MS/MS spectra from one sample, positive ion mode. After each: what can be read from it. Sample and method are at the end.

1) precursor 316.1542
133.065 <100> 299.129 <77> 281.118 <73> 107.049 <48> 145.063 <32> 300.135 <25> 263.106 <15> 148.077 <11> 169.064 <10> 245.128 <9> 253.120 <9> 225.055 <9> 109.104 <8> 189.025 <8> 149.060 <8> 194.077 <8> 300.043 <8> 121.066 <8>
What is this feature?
[M+NH4]+ of C18H18O4. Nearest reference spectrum Enterolactone, O=C1OCC(Cc2cccc(O)c2)C1Cc1cccc(O)c1; the fit is partial, so an isomer is as likely. Observed at 3.9 min.
Assigned peaks: 107.049 C7H7O+ | 121.066 C8H9O+ | 133.065 C9H9O+ | 149.060 C9H9O2+ | 253.120 C17H17O2+ (loss of CH5NO2) | 263.106 C18H15O2+ (loss of 2 H2O + NH3) | 281.118 C18H17O3+ (loss of H2O + NH3) | 299.129 C18H19O4+ (loss of NH3)

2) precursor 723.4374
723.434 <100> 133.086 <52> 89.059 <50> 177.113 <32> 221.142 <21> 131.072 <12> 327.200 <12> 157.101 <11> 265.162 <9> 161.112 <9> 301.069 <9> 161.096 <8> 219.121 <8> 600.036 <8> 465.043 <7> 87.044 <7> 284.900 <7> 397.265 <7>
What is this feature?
C32H66O17, seen as [M+H]+; assigned to HO-PEG16-OH, OCCOCCOCCOCCOCCOCCOCCOCCOCCOCCOCCOCCOCCOCCOCCOCCO. (p = 0.91). Observed at 3.1 min.
Ranked candidates for C32H66O17 [M+H]+: 0.91 HO-PEG16-OH, OCCOCCOCCOCCOCCOCCOCCOCCOCCOCCOCCOCCOCCOCCOCCOCCO | 0.09 other
Assigned peaks: 87.044 C4H7O2+ | 89.059 C4H9O2+ from *CCOCCO | 133.086 C6H13O3+ from *CCOCCOCCO | 157.101 C12H13+ | 161.096 C11H13O+ | 177.113 C8H17O4+ from *CCOCCOCCOCCO | 219.121 C10H19O5+ | 265.162 C12H25O6+ from *CCOCCOCCOCCOCCOCCO | 301.069 C16H13O6+ | 327.200 C14H31O8+ from *OCCOCCOCCOCCOCCOCCOCCO | 723.434 C32H67O17+ (precursor)

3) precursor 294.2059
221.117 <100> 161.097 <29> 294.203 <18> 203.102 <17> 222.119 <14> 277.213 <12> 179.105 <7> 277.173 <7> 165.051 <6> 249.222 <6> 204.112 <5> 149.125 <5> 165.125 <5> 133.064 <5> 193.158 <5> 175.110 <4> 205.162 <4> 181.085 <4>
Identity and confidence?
Ion formula C17H28NO3+; adduct and structure open. (p = 1.00). Observed at 5.9 min.
Assigned peaks: 133.064 C9H9O+ | 181.085 C10H13O3+ | 193.158 C13H21O+ | 221.117 C13H17O3+ (loss of C4H11N) | 294.203 C17H28NO3+ (precursor)

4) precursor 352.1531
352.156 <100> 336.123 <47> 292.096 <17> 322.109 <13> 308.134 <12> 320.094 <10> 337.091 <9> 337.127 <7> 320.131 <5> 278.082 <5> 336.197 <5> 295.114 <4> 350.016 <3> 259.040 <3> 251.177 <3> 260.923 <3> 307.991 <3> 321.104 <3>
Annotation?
Ion formula C21H22NO4+; adduct and structure open. (p = 1.00). Observed at 3.6 min.
Assigned peaks: 278.082 C17H12NO3+ (loss of C4H10O) | 292.096 C18H14NO3+ (loss of C3H8O) | 322.109 C19H16NO4+ (loss of C2H6) | 336.123 C20H18NO4+ (loss of CH4) | 352.156 C21H22NO4+ (precursor)

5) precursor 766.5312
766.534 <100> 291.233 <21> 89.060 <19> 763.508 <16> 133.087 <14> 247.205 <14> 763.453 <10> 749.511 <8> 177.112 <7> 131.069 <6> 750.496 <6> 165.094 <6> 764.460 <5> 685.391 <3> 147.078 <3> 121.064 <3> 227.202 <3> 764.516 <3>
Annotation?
Ion formula C39H76NO13+; adduct and structure open. (p = 0.93). Observed at 6.3 min.
Assigned peaks: 89.060 C4H9O2+ | 121.064 C8H9O+ | 133.087 C6H13O3+ | 177.112 C8H17O4+ | 247.205 C17H27O+ | 291.233 C19H31O2+ | 750.496 C38H72NO13+ (loss of CH4) | 766.534 C39H76NO13+ (precursor)

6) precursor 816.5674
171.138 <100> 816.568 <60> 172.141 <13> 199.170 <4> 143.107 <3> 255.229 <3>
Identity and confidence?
C40H82NO15+; most likely C40H78O15 as [M+NH4]+. No structure assigned. (p = 0.99). Observed at 7.0 min.
Ranked candidates for C40H78O15 [M+NH4]+: 0.43 CCCCCCCC(=O)OCCOCCOCCOCCOCCOCCOCCOCCOCCOCCOCCOCCOC(=O)CCCCCCC | 0.12 CCCCCCCCCC(=O)OCCOCCOCCOCCOCCOCCOCCOCCOCCOCCOCCOCCOC(=O)CCCCC | 0.11 CCCCC(CC)C(=O)OCCOCCOCCOCCOCCOCCOCCOCCOCCOCCOCCOCCOC(=O)C(CC)CCCC | 0.09 CCCCCCCC(=O)OCCOCCOCCOCCOCCOCCOCCOCCOCCOCCOCCOCCOC(=O)C(CC)CCCC | 0.25 other
Assigned peaks: 171.138 C10H19O2+ | 816.568 C40H82NO15+ (precursor)

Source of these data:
Sample origin: Homo sapiens
Mass spectrometer: maXis
Study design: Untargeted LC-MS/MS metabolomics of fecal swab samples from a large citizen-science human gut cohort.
Run details: clinical group: healthy; material: feces; extract: 90% ethanol, resuspended in 50% methanol
Data set: AmericanGut3K dataset
MassIVE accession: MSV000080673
